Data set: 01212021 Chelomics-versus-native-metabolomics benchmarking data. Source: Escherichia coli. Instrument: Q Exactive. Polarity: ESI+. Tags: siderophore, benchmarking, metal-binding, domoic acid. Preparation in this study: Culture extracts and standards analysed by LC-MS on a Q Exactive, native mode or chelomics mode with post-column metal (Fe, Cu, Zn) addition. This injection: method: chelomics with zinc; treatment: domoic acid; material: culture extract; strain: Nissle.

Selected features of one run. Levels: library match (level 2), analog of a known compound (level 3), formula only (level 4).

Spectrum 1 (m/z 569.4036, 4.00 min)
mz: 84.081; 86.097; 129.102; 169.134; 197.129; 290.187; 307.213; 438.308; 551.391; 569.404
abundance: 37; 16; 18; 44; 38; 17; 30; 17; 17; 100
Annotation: C28H53N6O6+; most likely C28H52N6O6 as [M+H]+. No structure assigned.
Assigned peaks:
- 569.404 = precursor
- 551.391 = C28H51N6O5+ (H2O lost)
- 438.308 = C22H40N5O4+ (C6H13NO2 lost)
- 307.213 = C16H27N4O2+
- 290.187 = C16H24N3O2+
- 197.129 = C10H17N2O2+
- 169.134 = C9H17N2O+
- 129.102 = C6H13N2O+
- 86.097 = C5H12N+
- 84.081 = C5H10N+

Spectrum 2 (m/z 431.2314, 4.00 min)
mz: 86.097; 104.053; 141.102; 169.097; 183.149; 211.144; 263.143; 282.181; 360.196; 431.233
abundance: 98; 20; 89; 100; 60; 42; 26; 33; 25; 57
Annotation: C19H35N4O5S+; most likely C19H34N4O5S as [M+H]+. No structure assigned.
Assigned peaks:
- 431.233 = precursor
- 360.196 = C16H30N3O4S+ (C3H5NO lost)
- 282.181 = C14H24N3O3+ (C5H11NO2S lost)
- 263.143 = C11H23N2O3S+ (C8H12N2O2 lost)
- 211.144 = C11H19N2O2+
- 183.149 = C10H19N2O+
- 169.097 = C8H13N2O2+
- 141.102 = C7H13N2O+
- 104.053 = C4H10NS+
- 86.097 = C5H12N+
Chance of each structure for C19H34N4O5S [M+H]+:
- CSCCC(NC(=O)C(CC(C)C)NC(=O)C1CCCN1C(=O)C(C)N)C(=O)O (in silico): 0.10
- CCC(C)C(NC(=O)C1CCCN1C(=O)C(C)N)C(=O)NC(CCSC)C(=O)O (in silico): 0.03
- other: 0.87

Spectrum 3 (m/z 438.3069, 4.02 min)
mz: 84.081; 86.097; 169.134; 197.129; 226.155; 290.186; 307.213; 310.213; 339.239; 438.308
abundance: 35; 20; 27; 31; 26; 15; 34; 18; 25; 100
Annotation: Composition C22H40N5O4+; not identified further.
Assigned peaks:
- 438.308 = precursor
- 339.239 = C17H31N4O3+ (C5H9NO lost)
- 310.213 = C16H28N3O3+ (C6H12N2O lost)
- 307.213 = C16H27N4O2+ (C6H13NO2 lost)
- 290.186 = C16H24N3O2+ (C6H16N2O2 lost)
- 226.155 = C11H20N3O2+
- 197.129 = C10H17N2O2+
- 169.134 = C9H17N2O+
- 86.097 = C5H12N+
- 84.081 = C5H10N+

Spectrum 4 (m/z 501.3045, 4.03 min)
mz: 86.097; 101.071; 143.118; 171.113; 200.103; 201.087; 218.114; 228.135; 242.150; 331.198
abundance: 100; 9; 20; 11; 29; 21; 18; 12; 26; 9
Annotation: C22H41N6O7+; most likely C22H40N6O7 as [M+H]+. No structure assigned.
Assigned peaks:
- 331.198 = C14H27N4O5+ (C8H14N2O2 lost)
- 242.150 = C11H20N3O3+
- 228.135 = C10H18N3O3+
- 218.114 = C8H16N3O4+
- 201.087 = C8H13N2O4+
- 200.103 = C8H14N3O3+
- 171.113 = C8H15N2O2+
- 143.118 = C7H15N2O+
- 101.071 = C4H9N2O+
- 86.097 = C5H12N+

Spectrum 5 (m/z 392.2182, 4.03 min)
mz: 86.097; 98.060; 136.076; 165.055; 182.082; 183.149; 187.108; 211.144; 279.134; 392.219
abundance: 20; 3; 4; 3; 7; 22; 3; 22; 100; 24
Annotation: Composition C20H30N3O5+; not identified further. May be an in-source fragment.
Assigned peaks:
- 392.219 = precursor
- 279.134 = C14H19N2O4+ (C6H11NO lost)
- 211.144 = C11H19N2O2+ (C9H11NO3 lost)
- 183.149 = C10H19N2O+
- 182.082 = C9H12NO3+
- 136.076 = C8H10NO+
- 86.097 = C5H12N+

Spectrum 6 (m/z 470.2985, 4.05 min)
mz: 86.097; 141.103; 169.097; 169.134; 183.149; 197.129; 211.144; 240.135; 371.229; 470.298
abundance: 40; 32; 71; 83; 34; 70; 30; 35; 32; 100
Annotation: C22H40N5O6+; most likely C22H39N5O6 as [M+H]+. No structure assigned. Likely class: Polypeptides.
Assigned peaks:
- 470.298 = precursor
- 371.229 = C17H31N4O5+ (C5H9NO lost)
- 240.135 = C11H18N3O3+
- 211.144 = C11H19N2O2+
- 197.129 = C10H17N2O2+
- 183.149 = C10H19N2O+
- 169.134 = C9H17N2O+
- 169.097 = C8H13N2O2+
- 141.103 = C7H13N2O+
- 86.097 = C5H12N+

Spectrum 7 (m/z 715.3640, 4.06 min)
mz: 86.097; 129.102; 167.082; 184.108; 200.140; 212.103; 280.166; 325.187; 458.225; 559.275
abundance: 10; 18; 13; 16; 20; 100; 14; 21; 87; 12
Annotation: C30H51N8O12+; most likely C30H50N8O12 as [M+H]+. No structure assigned. Likely class: Peptidomimetics.
Assigned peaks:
- 280.166 = C14H22N3O3+
- 212.103 = C9H14N3O3+
- 200.140 = C9H18N3O2+
- 184.108 = C8H14N3O2+
- 167.082 = C8H11N2O2+
- 129.102 = C6H13N2O+
- 86.097 = C5H12N+

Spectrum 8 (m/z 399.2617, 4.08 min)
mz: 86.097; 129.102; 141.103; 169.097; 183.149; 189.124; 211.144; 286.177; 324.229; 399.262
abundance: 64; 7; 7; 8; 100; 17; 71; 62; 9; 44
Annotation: C19H35N4O5+; most likely C19H34N4O5 as [M+H]+. No structure assigned. Likely class: Polypeptides.
Assigned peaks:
- 399.262 = precursor
- 324.229 = C17H30N3O3+ (C2H5NO2 lost)
- 286.177 = C13H24N3O4+ (C6H11NO lost)
- 211.144 = C11H19N2O2+ (C8H16N2O3 lost)
- 189.124 = C8H17N2O3+
- 183.149 = C10H19N2O+
- 169.097 = C8H13N2O2+
- 141.103 = C7H13N2O+
- 129.102 = C6H13N2O+
- 86.097 = C5H12N+

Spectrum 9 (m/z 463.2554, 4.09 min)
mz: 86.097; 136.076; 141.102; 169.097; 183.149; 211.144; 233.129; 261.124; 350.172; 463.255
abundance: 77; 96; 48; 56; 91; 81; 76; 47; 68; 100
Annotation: C23H35N4O6+; most likely C23H34N4O6 as [M+H]+. No structure assigned. Likely class: Polypeptides.
Assigned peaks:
- 463.255 = precursor
- 350.172 = C17H24N3O5+ (C6H11NO lost)
- 261.124 = C14H17N2O3+
- 233.129 = C13H17N2O2+
- 211.144 = C11H19N2O2+
- 183.149 = C10H19N2O+
- 169.097 = C8H13N2O2+
- 141.102 = C7H13N2O+
- 136.076 = C8H10NO+
- 86.097 = C5H12N+

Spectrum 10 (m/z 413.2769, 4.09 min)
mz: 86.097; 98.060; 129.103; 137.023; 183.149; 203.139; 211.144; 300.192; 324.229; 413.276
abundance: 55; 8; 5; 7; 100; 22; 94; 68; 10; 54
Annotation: C20H37N4O5+; most likely C20H36N4O5 as [M+H]+. No structure assigned. Likely class: Polypeptides.
Assigned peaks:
- 413.276 = precursor
- 324.229 = C17H30N3O3+ (C3H7NO2 lost)
- 300.192 = C14H26N3O4+ (C6H11NO lost)
- 211.144 = C11H19N2O2+
- 203.139 = C9H19N2O3+
- 183.149 = C10H19N2O+
- 137.023 = C7H5O3+
- 129.103 = C6H13N2O+
- 98.060 = C5H8NO+
- 86.097 = C5H12N+

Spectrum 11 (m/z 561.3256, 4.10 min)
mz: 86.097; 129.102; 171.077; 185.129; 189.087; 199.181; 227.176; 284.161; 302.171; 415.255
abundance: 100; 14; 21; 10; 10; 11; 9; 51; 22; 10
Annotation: C24H45N6O9+; most likely C24H44N6O9 as [M+H]+. No structure assigned. Likely class: Carboxylic acids and derivatives.
Assigned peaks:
- 415.255 = C19H35N4O6+ (C5H10N2O3 lost)
- 302.171 = C13H24N3O5+
- 284.161 = C13H22N3O4+
- 227.176 = C12H23N2O2+
- 199.181 = C11H23N2O+
- 189.087 = C7H13N2O4+
- 185.129 = C9H17N2O2+
- 171.077 = C7H11N2O3+
- 129.102 = C6H13N2O+
- 86.097 = C5H12N+

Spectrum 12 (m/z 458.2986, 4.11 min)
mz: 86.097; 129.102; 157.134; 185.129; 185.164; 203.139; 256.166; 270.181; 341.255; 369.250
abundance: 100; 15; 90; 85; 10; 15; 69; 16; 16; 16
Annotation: C21H40N5O6+; most likely C21H39N5O6 as [M+H]+. No structure assigned.
Assigned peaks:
- 369.250 = C18H33N4O4+ (C3H7NO2 lost)
- 341.255 = C17H33N4O3+ (C4H7NO3 lost)
- 270.181 = C13H24N3O3+ (C8H16N2O3 lost)
- 256.166 = C12H22N3O3+
- 203.139 = C9H19N2O3+
- 185.164 = C10H21N2O+
- 185.129 = C9H17N2O2+
- 157.134 = C8H17N2O+
- 129.102 = C6H13N2O+
- 86.097 = C5H12N+

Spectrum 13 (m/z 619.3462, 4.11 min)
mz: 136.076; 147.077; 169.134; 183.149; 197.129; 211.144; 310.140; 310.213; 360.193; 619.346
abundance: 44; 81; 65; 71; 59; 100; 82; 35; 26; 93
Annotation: C30H47N6O8+; most likely C30H46N6O8 as [M+H]+. No structure assigned. Likely class: Polypeptides.
Assigned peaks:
- 619.346 = precursor
- 360.193 = C19H26N3O4+
- 310.213 = C16H28N3O3+
- 310.140 = C14H20N3O5+
- 211.144 = C11H19N2O2+
- 197.129 = C10H17N2O2+
- 183.149 = C10H19N2O+
- 169.134 = C9H17N2O+
- 147.077 = C5H11N2O3+
- 136.076 = C8H10NO+

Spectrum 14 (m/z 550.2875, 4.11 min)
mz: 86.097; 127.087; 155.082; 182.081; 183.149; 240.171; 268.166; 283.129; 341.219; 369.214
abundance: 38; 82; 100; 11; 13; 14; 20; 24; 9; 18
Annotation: C26H40N5O8+; most likely C26H39N5O8 as [M+H]+. No structure assigned. Likely class: Polypeptides.
Assigned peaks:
- 369.214 = C17H29N4O5+ (C9H11NO3 lost)
- 283.129 = C13H19N2O5+
- 268.166 = C13H22N3O3+
- 240.171 = C12H22N3O2+
- 183.149 = C10H19N2O+
- 182.081 = C9H12NO3+
- 155.082 = C7H11N2O2+
- 127.087 = C6H11N2O+
- 86.097 = C5H12N+

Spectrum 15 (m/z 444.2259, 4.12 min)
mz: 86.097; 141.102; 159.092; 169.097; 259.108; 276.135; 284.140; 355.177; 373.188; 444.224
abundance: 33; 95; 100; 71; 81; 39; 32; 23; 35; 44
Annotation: C22H30N5O5+; most likely C22H29N5O5 as [M+H]+. No structure assigned. Likely class: Polypeptides.
Assigned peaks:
- 444.224 = precursor
- 373.188 = C19H25N4O4+ (C3H5NO lost)
- 355.177 = C19H23N4O3+ (C3H7NO2 lost)
- 284.140 = C16H18N3O2+ (C6H12N2O3 lost)
- 276.135 = C14H18N3O3+ (C8H12N2O2 lost)
- 259.108 = C14H15N2O3+ (C8H15N3O2 lost)
- 169.097 = C8H13N2O2+
- 159.092 = C10H11N2+
- 141.102 = C7H13N2O+
- 86.097 = C5H12N+
Chance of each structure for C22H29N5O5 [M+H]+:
- CC(N)C(=O)N1CCCC1C(=O)NC(Cc1c[nH]c2ccccc12)C(=O)NC(C)C(=O)O (in silico): 0.21
- other: 0.79

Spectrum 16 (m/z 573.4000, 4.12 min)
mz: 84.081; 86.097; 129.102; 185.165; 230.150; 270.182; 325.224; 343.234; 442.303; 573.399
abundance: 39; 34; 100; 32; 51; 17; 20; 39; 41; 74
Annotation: C27H53N6O7+; most likely C27H52N6O7 as [M+H]+. No structure assigned. Likely class: Carboxylic acids and derivatives.
Assigned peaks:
- 573.399 = precursor
- 442.303 = C21H40N5O5+ (C6H13NO2 lost)
- 343.234 = C16H31N4O4+
- 270.182 = C13H24N3O3+
- 230.150 = C10H20N3O3+
- 185.165 = C10H21N2O+
- 129.102 = C6H13N2O+
- 86.097 = C5H12N+
- 84.081 = C5H10N+

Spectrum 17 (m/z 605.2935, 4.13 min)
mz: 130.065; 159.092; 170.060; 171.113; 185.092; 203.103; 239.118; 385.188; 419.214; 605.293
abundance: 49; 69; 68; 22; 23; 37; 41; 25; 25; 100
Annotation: C28H41N6O9+; most likely C28H40N6O9 as [M+H]+. No structure assigned. Likely class: Polypeptides.
Assigned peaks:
- 605.293 = precursor
- 419.214 = C17H31N4O8+ (C11H10N2O lost)
- 239.118 = C15H15N2O+
- 203.103 = C8H15N2O4+
- 185.092 = C8H13N2O3+
- 171.113 = C8H15N2O2+
- 170.060 = C11H8NO+
- 159.092 = C10H11N2+
- 130.065 = C9H8N+
Chance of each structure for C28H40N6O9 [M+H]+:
- CC(O)C(NC(=O)C(NC(=O)C(NC(=O)C1CCCN1C(=O)C(N)Cc1c[nH]c2ccccc12)C(C)O)C(C)O)C(=O)O (in silico): 0.21
- other: 0.79

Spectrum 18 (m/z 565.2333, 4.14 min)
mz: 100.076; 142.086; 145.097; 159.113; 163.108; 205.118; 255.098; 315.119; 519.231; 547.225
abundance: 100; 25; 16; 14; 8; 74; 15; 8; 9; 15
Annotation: [M+H]+, C22H36N4O13, CC(=O)N(O)CCCCC(NC(=O)CC(O)(CC(=O)NC(CCCCN(O)C(C)=O)C(=O)O)C(=O)O)C(=O)O, Aerobactin [level 2] No standard was run, so an isomer is possible.
Assigned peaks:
- 547.225 = C22H35N4O12+ (H2O lost)
- 519.231 = C21H35N4O11+ (CH2O2 lost)
- 315.119 = C13H19N2O7+
- 255.098 = C11H15N2O5+
- 205.118 = C8H17N2O4+
- 163.108 = C6H15N2O3+
- 159.113 = C7H15N2O2+
- 145.097 = C6H13N2O2+
- 142.086 = C7H12NO2+
- 100.076 = C5H10NO+

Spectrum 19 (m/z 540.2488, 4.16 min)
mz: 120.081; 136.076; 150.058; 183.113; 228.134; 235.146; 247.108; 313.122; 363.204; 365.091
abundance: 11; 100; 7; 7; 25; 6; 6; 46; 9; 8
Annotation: C24H38N5O7S+; most likely C24H37N5O7S as [M+H]+. No structure assigned. Likely class: Polypeptides.
Assigned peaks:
- 365.091 = C15H17N4O5S+ (C9H21NO2 lost)
- 363.204 = C18H27N4O4+ (C6H11NO3S lost)
- 247.108 = C13H15N2O3+
- 228.134 = C10H18N3O3+
- 183.113 = C9H15N2O2+
- 150.058 = C5H12NO2S+
- 136.076 = C8H10NO+
- 120.081 = C8H10N+

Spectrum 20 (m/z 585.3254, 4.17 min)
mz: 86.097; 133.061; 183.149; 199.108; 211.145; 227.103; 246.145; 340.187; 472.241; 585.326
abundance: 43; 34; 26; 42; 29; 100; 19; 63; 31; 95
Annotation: C26H45N6O9+; most likely C26H44N6O9 as [M+H]+. No structure assigned.
Assigned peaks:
- 585.326 = precursor
- 472.241 = C20H34N5O8+ (C6H11NO lost)
- 340.187 = C16H26N3O5+
- 246.145 = C10H20N3O4+
- 227.103 = C10H15N2O4+
- 211.145 = C11H19N2O2+
- 199.108 = C9H15N2O3+
- 183.149 = C10H19N2O+
- 133.061 = C4H9N2O3+
- 86.097 = C5H12N+
Chance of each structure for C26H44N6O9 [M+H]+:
- CCC(C)C(N)C(=O)N1CCCC1C(=O)NC(CCC(=O)O)C(=O)NC(C(=O)NC(CC(N)=O)C(=O)O)C(C)CC (in silico): 0.11
- CCC(C)C(N)C(=O)N1CCCC1C(=O)NC(CCC(=O)O)C(=O)NC(CC(C)C)C(=O)NC(CC(N)=O)C(=O)O (in silico): 0.04
- other: 0.85

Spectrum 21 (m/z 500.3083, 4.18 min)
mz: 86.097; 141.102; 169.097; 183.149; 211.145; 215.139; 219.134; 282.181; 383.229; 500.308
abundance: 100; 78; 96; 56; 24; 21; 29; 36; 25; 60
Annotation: C23H42N5O7+; most likely C23H41N5O7 as [M+H]+. No structure assigned. Likely class: Polypeptides.
Assigned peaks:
- 500.308 = precursor
- 383.229 = C18H31N4O5+ (C5H11NO2 lost)
- 282.181 = C14H24N3O3+
- 219.134 = C9H19N2O4+
- 215.139 = C10H19N2O3+
- 211.145 = C11H19N2O2+
- 183.149 = C10H19N2O+
- 169.097 = C8H13N2O2+
- 141.102 = C7H13N2O+
- 86.097 = C5H12N+

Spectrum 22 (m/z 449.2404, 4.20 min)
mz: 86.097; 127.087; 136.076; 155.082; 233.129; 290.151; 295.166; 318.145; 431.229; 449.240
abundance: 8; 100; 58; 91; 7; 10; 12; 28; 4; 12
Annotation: C22H33N4O6+; most likely C22H32N4O6 as [M+H]+. No structure assigned.
Assigned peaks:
- 449.240 = precursor
- 431.229 = C22H31N4O5+ (H2O lost)
- 318.145 = C16H20N3O4+ (C6H13NO2 lost)
- 295.166 = C15H23N2O4+ (C7H10N2O2 lost)
- 290.151 = C15H20N3O3+ (C7H13NO3 lost)
- 233.129 = C13H17N2O2+
- 155.082 = C7H11N2O2+
- 136.076 = C8H10NO+
- 127.087 = C6H11N2O+
- 86.097 = C5H12N+
Chance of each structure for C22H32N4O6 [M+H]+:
- CCC(C)C(NC(=O)C(Cc1ccc(O)cc1)NC(=O)C1CCCN1C(=O)CN)C(=O)O (in silico): 0.09
- CC(C)CC(NC(=O)C(Cc1ccc(O)cc1)NC(=O)C1CCCN1C(=O)CN)C(=O)O (in silico): 0.06
- other: 0.85

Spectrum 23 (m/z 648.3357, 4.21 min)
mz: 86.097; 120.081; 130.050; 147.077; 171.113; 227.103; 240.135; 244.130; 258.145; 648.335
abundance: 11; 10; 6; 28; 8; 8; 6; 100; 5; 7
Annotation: Composition C30H46N7O9+; not identified further. Likely class: Polypeptides.
Assigned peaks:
- 648.335 = precursor
- 244.130 = C10H18N3O4+
- 240.135 = C11H18N3O3+
- 227.103 = C10H15N2O4+
- 171.113 = C8H15N2O2+
- 147.077 = C5H11N2O3+
- 130.050 = C5H8NO3+
- 120.081 = C8H10N+
- 86.097 = C5H12N+

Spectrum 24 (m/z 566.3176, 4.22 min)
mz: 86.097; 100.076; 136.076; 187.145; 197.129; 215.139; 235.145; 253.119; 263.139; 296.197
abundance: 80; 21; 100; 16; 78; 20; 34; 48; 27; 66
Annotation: C27H44N5O8+; most likely C27H43N5O8 as [M+H]+. No structure assigned. Likely class: Polypeptides.
Assigned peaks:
- 296.197 = C15H26N3O3+
- 263.139 = C14H19N2O3+
- 253.119 = C12H17N2O4+
- 235.145 = C13H19N2O2+
- 215.139 = C10H19N2O3+
- 197.129 = C10H17N2O2+
- 187.145 = C9H19N2O2+
- 136.076 = C8H10NO+
- 100.076 = C5H10NO+
- 86.097 = C5H12N+

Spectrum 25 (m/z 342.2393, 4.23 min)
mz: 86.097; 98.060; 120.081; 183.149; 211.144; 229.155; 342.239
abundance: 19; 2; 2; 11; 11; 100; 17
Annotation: Neutral formula C17H31N3O4 ([M+H]+); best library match diprotin A, SMILES CCC(C)C(N)C(=O)N1CCCC1C(=O)NC(C(=O)O)C(C)CC. Stereochemistry is not determined. Belongs to Carboxylic acids and derivatives.
Assigned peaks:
- 342.239 = precursor
- 229.155 = C11H21N2O3+ (C6H11NO lost)
- 211.144 = C11H19N2O2+ (C6H13NO2 lost)
- 183.149 = C10H19N2O+ (C7H13NO3 lost)
- 98.060 = C5H8NO+
- 86.097 = C5H12N+

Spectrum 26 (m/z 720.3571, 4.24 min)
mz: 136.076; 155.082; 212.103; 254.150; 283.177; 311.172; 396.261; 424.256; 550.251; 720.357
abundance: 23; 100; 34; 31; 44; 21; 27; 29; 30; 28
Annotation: C33H50N7O11+; most likely C33H49N7O11 as [M+H]+. No structure assigned. Likely class: Polypeptides.
Assigned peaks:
- 720.357 = precursor
- 550.251 = C25H36N5O9+ (C8H14N2O2 lost)
- 283.177 = C13H23N4O3+
- 254.150 = C12H20N3O3+
- 212.103 = C9H14N3O3+
- 155.082 = C7H11N2O2+
- 136.076 = C8H10NO+

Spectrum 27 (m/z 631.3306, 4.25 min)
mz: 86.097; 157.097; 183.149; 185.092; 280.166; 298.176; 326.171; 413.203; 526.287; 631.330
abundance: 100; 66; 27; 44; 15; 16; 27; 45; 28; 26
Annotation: C27H47N6O11+; most likely C27H46N6O11 as [M+H]+. No structure assigned. Likely class: Polypeptides.
Assigned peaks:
- 631.330 = precursor
- 526.287 = C24H40N5O8+ (C3H7NO3 lost)
- 326.171 = C15H24N3O5+
- 298.176 = C14H24N3O4+
- 280.166 = C14H22N3O3+
- 185.092 = C8H13N2O3+
- 183.149 = C10H19N2O+
- 157.097 = C7H13N2O2+
- 86.097 = C5H12N+

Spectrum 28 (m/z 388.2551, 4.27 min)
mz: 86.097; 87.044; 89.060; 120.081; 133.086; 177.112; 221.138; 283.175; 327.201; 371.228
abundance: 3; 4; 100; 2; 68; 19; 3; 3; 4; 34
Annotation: Best structure, with high confidence: Octaethylene glycol, OCCOCCOCCOCCOCCOCCOCCOCCO (C16H34O9, [M+NH4]+). Likely class: Organooxygen compounds.
Assigned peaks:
- 371.228 = C16H35O9+ (NH3 lost)
- 177.112 = C8H17O4+
- 133.086 = C6H13O3+
- 89.060 = C4H9O2+
Chance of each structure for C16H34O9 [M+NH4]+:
- Octaethylene glycol, OCCOCCOCCOCCOCCOCCOCCOCCO: 0.91
- other: 0.09

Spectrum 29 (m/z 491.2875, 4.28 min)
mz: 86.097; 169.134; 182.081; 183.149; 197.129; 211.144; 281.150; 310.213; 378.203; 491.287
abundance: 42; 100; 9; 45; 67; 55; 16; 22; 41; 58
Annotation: C25H39N4O6+; most likely C25H38N4O6 as [M+H]+. No structure assigned. Likely class: Polypeptides.
Assigned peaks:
- 491.287 = precursor
- 378.203 = C19H28N3O5+ (C6H11NO lost)
- 310.213 = C16H28N3O3+ (C9H11NO3 lost)
- 281.150 = C14H21N2O4+
- 211.144 = C11H19N2O2+
- 197.129 = C10H17N2O2+
- 183.149 = C10H19N2O+
- 182.081 = C9H12NO3+
- 169.134 = C9H17N2O+
- 86.097 = C5H12N+
Chance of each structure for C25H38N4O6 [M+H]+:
- CC(C)CC(N)C(=O)N1CCCC1C(=O)NC(C(=O)NC(Cc1ccc(O)cc1)C(=O)O)C(C)C (in silico): 0.06
- CCC(C)C(N)C(=O)N1CCCC1C(=O)NC(C(=O)NC(Cc1ccc(O)cc1)C(=O)O)C(C)C (in silico): 0.06
- other: 0.88

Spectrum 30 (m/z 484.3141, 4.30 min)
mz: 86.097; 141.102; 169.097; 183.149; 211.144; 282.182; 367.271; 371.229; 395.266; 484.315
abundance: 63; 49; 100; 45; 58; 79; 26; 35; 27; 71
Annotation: C23H42N5O6+; most likely C23H41N5O6 as [M+H]+. No structure assigned. Likely class: Polypeptides.
Assigned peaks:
- 484.315 = precursor
- 395.266 = C20H35N4O4+ (C3H7NO2 lost)
- 371.229 = C17H31N4O5+ (C6H11NO lost)
- 367.271 = C19H35N4O3+ (C4H7NO3 lost)
- 282.182 = C14H24N3O3+
- 211.144 = C11H19N2O2+
- 183.149 = C10H19N2O+
- 169.097 = C8H13N2O2+
- 141.102 = C7H13N2O+
- 86.097 = C5H12N+
Chance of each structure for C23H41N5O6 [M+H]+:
- CCC(C)C(N)C(=O)N1CCCC1C(=O)NC(C)C(=O)NC(C(=O)NC(C)C(=O)O)C(C)CC (in silico): 0.09
- CCC(C)C(NC(=O)C(C)NC(=O)C1CCCN1C(=O)C(N)CC(C)C)C(=O)NC(C)C(=O)O (in silico): 0.03
- other: 0.88

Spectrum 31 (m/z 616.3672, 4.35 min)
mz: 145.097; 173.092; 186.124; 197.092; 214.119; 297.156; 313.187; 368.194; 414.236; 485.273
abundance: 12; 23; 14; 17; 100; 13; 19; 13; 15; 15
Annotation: C27H50N7O9+; most likely C27H49N7O9 as [M+H]+. No structure assigned.
Assigned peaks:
- 485.273 = C21H37N6O7+ (C6H13NO2 lost)
- 414.236 = C18H32N5O6+
- 368.194 = C16H26N5O5+
- 297.156 = C13H21N4O4+
- 214.119 = C9H16N3O3+
- 197.092 = C9H13N2O3+
- 186.124 = C8H16N3O2+
- 173.092 = C7H13N2O3+
- 145.097 = C6H13N2O2+

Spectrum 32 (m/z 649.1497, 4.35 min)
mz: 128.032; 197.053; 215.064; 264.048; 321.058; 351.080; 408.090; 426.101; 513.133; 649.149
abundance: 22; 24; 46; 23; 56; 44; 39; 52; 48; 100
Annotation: C26H30N2NaO16+; most likely C26H30N2O16 as [M+Na]+. No structure assigned.
Assigned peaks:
- 649.149 = precursor
- 513.133 = C19H26N2NaO13+ (C7H4O3 lost)
- 426.101 = C16H21NNaO11+
- 408.090 = C16H19NNaO10+
- 351.080 = C13H16N2NaO8+
- 321.058 = C13H14NaO8+
- 264.048 = C10H11NNaO6+
- 215.064 = C6H12N2NaO5+
- 197.053 = C6H10N2NaO4+
- 128.032 = C3H7NNaO3+
Chance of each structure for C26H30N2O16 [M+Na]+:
- O=C(NC(COC(=O)C(CO)NC(=O)c1cc(C2OC(CO)C(O)C(O)C2O)cc(O)c1O)C(=O)O)c1cccc(O)c1O: 0.10
- O=C(NC(COC(=O)C(CO)NC(=O)c1cccc(O)c1O)C(=O)O)c1cc(C2OC(CO)C(O)C(O)C2O)cc(O)c1O: 0.07
- other: 0.83

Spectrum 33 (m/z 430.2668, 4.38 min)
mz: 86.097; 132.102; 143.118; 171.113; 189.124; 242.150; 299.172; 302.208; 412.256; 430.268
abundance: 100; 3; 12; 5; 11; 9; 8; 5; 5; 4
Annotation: C19H36N5O6+; most likely C19H35N5O6 as [M+H]+. No structure assigned.
Assigned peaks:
- 430.268 = precursor
- 412.256 = C19H34N5O5+ (H2O lost)
- 302.208 = C14H28N3O4+ (C5H8N2O2 lost)
- 299.172 = C13H23N4O4+ (C6H13NO2 lost)
- 242.150 = C11H20N3O3+ (C8H16N2O3 lost)
- 189.124 = C8H17N2O3+
- 171.113 = C8H15N2O2+
- 143.118 = C7H15N2O+
- 86.097 = C5H12N+

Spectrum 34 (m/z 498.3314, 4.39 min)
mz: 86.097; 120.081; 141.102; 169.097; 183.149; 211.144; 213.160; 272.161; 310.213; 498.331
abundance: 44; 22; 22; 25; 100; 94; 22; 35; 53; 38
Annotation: C24H44N5O6+; most likely C24H43N5O6 as [M+H]+. No structure assigned. Likely class: Polypeptides.
Assigned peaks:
- 498.331 = precursor
- 310.213 = C16H28N3O3+ (C8H16N2O3 lost)
- 272.161 = C12H22N3O4+
- 213.160 = C11H21N2O2+
- 211.144 = C11H19N2O2+
- 183.149 = C10H19N2O+
- 169.097 = C8H13N2O2+
- 141.102 = C7H13N2O+
- 120.081 = C8H10N+
- 86.097 = C5H12N+

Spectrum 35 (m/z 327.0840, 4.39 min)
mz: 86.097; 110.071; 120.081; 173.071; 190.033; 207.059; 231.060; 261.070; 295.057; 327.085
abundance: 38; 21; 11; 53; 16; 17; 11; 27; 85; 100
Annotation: C14H19N2O3S2+; most likely C14H18N2O3S2 as [M+H]+. No structure assigned.
Assigned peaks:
- 327.085 = precursor
- 295.057 = C13H15N2O2S2+ (CH4O lost)
- 261.070 = C13H13N2O2S+ (CH6OS lost)
- 231.060 = C12H11N2OS+ (C2H8O2S lost)
- 207.059 = C10H11N2OS+ (C4H8O2S lost)
- 190.033 = C10H8NOS+ (C4H11NO2S lost)
- 173.071 = C10H9N2O+ (C4H10O2S2 lost)
- 120.081 = C8H10N+
- 86.097 = C5H12N+

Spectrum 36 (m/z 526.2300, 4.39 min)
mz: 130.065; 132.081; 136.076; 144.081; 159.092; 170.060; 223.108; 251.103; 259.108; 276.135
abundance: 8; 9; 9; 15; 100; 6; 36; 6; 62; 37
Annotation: C26H32N5O7+; most likely C26H31N5O7 as [M+H]+. No structure assigned. Likely class: Polypeptides.
Assigned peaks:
- 276.135 = C14H18N3O3+
- 259.108 = C14H15N2O3+
- 251.103 = C12H15N2O4+
- 223.108 = C11H15N2O3+
- 170.060 = C11H8NO+
- 159.092 = C10H11N2+
- 144.081 = C10H10N+
- 136.076 = C8H10NO+
- 132.081 = C9H10N+
- 130.065 = C9H8N+
Chance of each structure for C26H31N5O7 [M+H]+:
- CC(NC(=O)C(Cc1c[nH]c2ccccc12)NC(=O)C(Cc1ccc(O)cc1)NC(=O)C(N)CO)C(=O)O (in silico): 0.21
- other: 0.79

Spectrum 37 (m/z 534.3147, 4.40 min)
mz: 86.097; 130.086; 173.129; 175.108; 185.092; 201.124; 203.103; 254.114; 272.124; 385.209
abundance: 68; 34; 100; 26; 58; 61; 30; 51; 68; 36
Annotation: C23H44N5O9+; most likely C23H43N5O9 as [M+H]+. No structure assigned.
Assigned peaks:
- 385.209 = C17H29N4O6+ (C6H15NO3 lost)
- 272.124 = C11H18N3O5+
- 254.114 = C11H16N3O4+
- 203.103 = C8H15N2O4+
- 201.124 = C9H17N2O3+
- 185.092 = C8H13N2O3+
- 175.108 = C7H15N2O3+
- 173.129 = C8H17N2O2+
- 130.086 = C6H12NO2+
- 86.097 = C5H12N+

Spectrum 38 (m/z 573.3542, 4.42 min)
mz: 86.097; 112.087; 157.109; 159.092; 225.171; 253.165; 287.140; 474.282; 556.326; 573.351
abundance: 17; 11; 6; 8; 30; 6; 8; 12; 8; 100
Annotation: C28H45N8O5+; most likely C28H44N8O5 as [M+H]+. No structure assigned. Likely class: Polypeptides.
Assigned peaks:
- 573.351 = precursor
- 556.326 = C28H42N7O5+ (NH3 lost)
- 474.282 = C23H36N7O4+ (C5H9NO lost)
- 287.140 = C16H19N2O3+
- 253.165 = C10H19N7O+•
- 225.171 = C11H21N4O+
- 159.092 = C10H11N2+
- 157.109 = C6H13N4O+
- 112.087 = C5H10N3+
- 86.097 = C5H12N+
